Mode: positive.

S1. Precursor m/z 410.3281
{357.2810, 999}[C24H37O2+]  {358.2834, 243}  {410.3287, 109}[C24H44NO4+ (precursor)]  {375.2920, 81}[C24H39O3+]  {339.2680, 61}[C24H35O+]  {181.1244, 53}[C11H17O2+]  {147.1175, 47}[C11H15+]  {215.1823, 47}[C16H23+]  {247.1698, 46}
What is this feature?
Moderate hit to Deoxycholic acid, CC(CCC(=O)O)C1CCC2C3CCC4CC(O)CCC4(C)C3CC(O)C12C; C24H40O4 as [M+NH4]+. The formula is firmer than the structure. Alternative with the same formula: ChenoDeoxyCholic acid (CC(CCC(=O)O)C1CCC2C3C(O)CC4CC(O)CCC4(C)C3CCC12C). Elutes at 6.7 min.

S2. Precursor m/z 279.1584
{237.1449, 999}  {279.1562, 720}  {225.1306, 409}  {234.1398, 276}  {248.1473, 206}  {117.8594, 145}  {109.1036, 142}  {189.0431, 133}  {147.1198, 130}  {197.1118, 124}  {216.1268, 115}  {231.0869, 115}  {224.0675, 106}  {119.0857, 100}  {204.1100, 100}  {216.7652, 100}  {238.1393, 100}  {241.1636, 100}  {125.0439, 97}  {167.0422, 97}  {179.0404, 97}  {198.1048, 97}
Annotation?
No annotation. Elutes at 6.2 min.

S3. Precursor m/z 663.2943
{337.2765, 999}  {338.2831, 221}  {645.2817, 221}[C37H42FN2O5S+]  {663.2948, 203}[C37H44FN2O6S+ (precursor)]  {361.2809, 176}  {155.0127, 137}  {646.3279, 110}  {188.0943, 101}[C8H14NO4+]  {300.2908, 91}  {580.3129, 87}  {229.0528, 64}  {152.0712, 56}  {309.0148, 53}  {660.4532, 49}  {179.1175, 48}[C10H15N2O+]  {159.1203, 47}  {151.1487, 44}[C11H19+]  {282.2733, 44}  {628.3350, 43}  {147.1224, 42}[C8H19S+]  {294.0665, 41}  {339.2821, 41}
Best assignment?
Best formula C37H43FN2O6S as [M+H]+; not identified further. Elutes at 7.0 min.

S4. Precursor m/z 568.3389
{184.0755, 999}  {568.3407, 827}[C30H51NO7P+ (precursor)]  {566.3243, 262}  {104.1056, 110}  {125.0017, 104}[C2H6O4P+]  {385.2769, 70}  {185.0794, 53}  {146.9825, 51}  {565.3791, 51}
Annotation?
Composition C30H51NO7P+; not identified further. Elutes at 7.2 min.

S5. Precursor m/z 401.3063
{383.2964, 999}[C26H39O2+]  {401.3076, 758}[C26H41O3+ (precursor)]  {337.2545, 293}[C24H33O+]  {384.2993, 247}  {355.2621, 199}[C24H35O2+]  {147.1178, 132}[C11H15+]  {159.1189, 113}[C12H15+]  {199.1488, 93}[C15H19+]  {161.1336, 87}[C12H17+]  {173.1373, 84}  {338.2612, 72}  {371.2982, 64}[C25H39O2+]  {157.1014, 61}[C12H13+]  {185.1334, 59}[C14H17+]  {213.1689, 55}  {319.2453, 54}[C24H31+]  {175.1500, 53}[C13H19+]  {145.1013, 50}[C11H13+]  {149.1322, 47}[C11H17+]  {133.1020, 47}[C10H13+]  {107.0870, 47}[C8H11+]  {221.1551, 47}[C14H21O2+]
Best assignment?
Composition C26H41O3+; not identified further. Elutes at 6.5 min.

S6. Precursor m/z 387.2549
{387.2533, 999}[C24H35O4+ (precursor)]  {369.2462, 348}[C24H33O3+]  {311.2021, 204}[C21H27O2+]  {353.2523, 150}  {133.1054, 125}  {355.2643, 119}  {371.2679, 116}  {247.1698, 115}[C16H23O2+]  {370.2465, 112}  {119.0860, 106}[C9H11+]  {173.0975, 102}[C12H13O+]  {187.1507, 94}[C14H19+]  {157.1052, 90}  {173.1343, 89}[C13H17+]  {221.1570, 86}[C14H21O2+]  {333.2164, 78}  {95.0855, 76}[C7H11+]  {233.1564, 76}[C15H21O2+]  {131.0884, 72}  {183.1169, 70}[C14H15+]  {351.2329, 70}[C24H31O2+]  {109.1015, 69}[C8H13+]
What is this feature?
Composition C24H35O4+; not identified further. Elutes at 5.9 min.

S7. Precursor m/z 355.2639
{355.2652, 999}[C24H35O2+ (precursor)]  {159.1182, 215}[C12H15+]  {337.2574, 160}[C24H33O+]  {133.1043, 151}  {81.0683, 120}  {289.2174, 114}[C19H29O2+]  {145.1012, 111}[C11H13+]  {201.1631, 92}[C15H21+]  {160.1229, 87}  {301.2161, 85}[C20H29O2+]  {107.0868, 78}[C8H11+]  {147.1186, 68}[C11H15+]  {227.1845, 68}  {271.1707, 66}[C18H23O2+]  {228.1871, 64}  {135.1180, 63}[C10H15+]  {215.1786, 63}[C16H23+]  {213.1644, 62}[C16H21+]  {201.1191, 58}  {339.2831, 57}  {353.2291, 55}  {319.2438, 47}[C24H31+]
Which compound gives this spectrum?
Composition C24H35O2+; not identified further. Elutes at 6.5 min.

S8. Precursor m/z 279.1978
{99.0811, 999}[C6H11O+]  {177.1283, 829}[C12H17O+]  {261.1871, 707}[C17H25O2+]  {163.1133, 604}[C11H15O+]  {279.1989, 471}[C17H27O3+ (precursor)]  {151.1130, 401}[C10H15O+]  {243.1731, 284}  {147.0793, 279}  {165.0919, 238}[C10H13O2+]  {252.2696, 218}  {127.1105, 181}  {264.2675, 157}  {121.0649, 144}[C8H9O+]  {165.1280, 124}[C11H17O+]  {95.0846, 120}[C7H11+]  {142.0928, 118}  {141.0672, 105}  {143.0627, 105}  {123.1153, 102}  {149.0951, 96}  {145.0989, 92}  {123.0802, 87}[C8H11O+]
Best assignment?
Composition C17H27O3+; not identified further. Elutes at 7.0 min.

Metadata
Species: Mus musculus
Mass spectrometer: maXis
Preparation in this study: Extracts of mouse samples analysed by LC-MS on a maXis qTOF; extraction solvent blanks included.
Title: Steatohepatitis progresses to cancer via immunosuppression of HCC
